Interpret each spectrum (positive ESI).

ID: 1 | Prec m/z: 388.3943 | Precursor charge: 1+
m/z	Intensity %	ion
388.394	100	C27H50N+ (precursor)
296.331	85	C20H42N+ loss of C7H8
91.054	22	C7H7+
297.333	15
368.394	13
251.045	10
338.381	5	C23H48N+ loss of C4H2
$$$$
[M]+ of C27H50N: N-Benzyldimethylstearyl ammonium, CCCCCCCCCCCCCCCCCC[N+](C)(C)Cc1ccccc1, or an isomer much like it. Likely class: Benzene and substituted derivatives. RT 9.9 min.
Possible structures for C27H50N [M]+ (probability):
  N-Benzyldimethylstearyl ammonium, CCCCCCCCCCCCCCCCCC[N+](C)(C)Cc1ccccc1: 0.92
  something else: 0.08

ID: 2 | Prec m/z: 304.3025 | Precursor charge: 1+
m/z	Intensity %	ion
212.238	100	C14H30N+ loss of C7H8
304.300	84	C21H38N+ (precursor)
91.055	28	C7H7+
213.241	12
$$$$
[M]+ of C21H38N: Benzododecinium, CCCCCCCCCCCC[N+](C)(C)Cc1ccccc1, or an isomer much like it. Likely class: Benzene and substituted derivatives. RT 7.6 min.
Possible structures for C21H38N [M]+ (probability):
  Benzododecinium, CCCCCCCCCCCC[N+](C)(C)Cc1ccccc1: 0.97
  something else: 0.03

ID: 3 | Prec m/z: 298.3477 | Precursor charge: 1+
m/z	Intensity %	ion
298.348	100	C20H44N+ (precursor)
186.222	18	C12H28N+
158.191	18	C10H24N+
187.225	4
184.207	2	C12H26N+
156.175	2	C10H22N+
159.193	1
$$$$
The ion is C20H44N+. Likely class: Organonitrogen compounds. RT 8.0 min.

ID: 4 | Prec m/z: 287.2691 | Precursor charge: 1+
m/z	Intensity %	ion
226.217	100	C14H28NO+ loss of C2H7NO
227.218	17
270.243	13	C16H32NO2+ loss of NH3
271.249	5
156.892	5
$$$$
C16H35N2O2+; most likely C16H34N2O2 as [M+H]+. No structure assigned. RT 6.0 min.
Possible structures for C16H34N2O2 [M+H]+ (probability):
  N-[2-(2-hydroxyethylamino)ethyl]dodecanamide, CCCCCCCCCCCC(=O)NCCNCCO: 0.47
  N-(2-aminoethyl)-N-(2-hydroxyethyl)dodecanamide, CCCCCCCCCCCC(=O)N(CCN)CCO: 0.05
  something else: 0.48

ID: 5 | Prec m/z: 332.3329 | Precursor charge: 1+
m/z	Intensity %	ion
240.270	100	C16H34N+ loss of C7H8
332.332	96	C23H42N+ (precursor)
91.055	20	C7H7+
241.272	17
$$$$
[M]+ of C23H42N: Benzyl-dimethyl-tetradecylammonium, CCCCCCCCCCCCCC[N+](C)(C)Cc1ccccc1, or an isomer much like it. Likely class: Benzene and substituted derivatives. RT 8.3 min.
Possible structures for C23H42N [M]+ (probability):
  Benzyl-dimethyl-tetradecylammonium, CCCCCCCCCCCCCC[N+](C)(C)Cc1ccccc1: 0.97
  something else: 0.03

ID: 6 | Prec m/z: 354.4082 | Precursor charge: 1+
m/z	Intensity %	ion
354.408	100	C24H52N+ (precursor)
214.252	16	C14H32N+
186.221	9	C12H28N+
230.140	5
184.205	4	C12H26N+
$$$$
The ion is C24H52N+. Likely class: Organonitrogen compounds. RT 9.4 min.

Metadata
Source given for the study: Homo sapiens
Acquired on: maXis
Health: no asthma
Material: child mattress dust
Title: Mattress Dust
MassIVE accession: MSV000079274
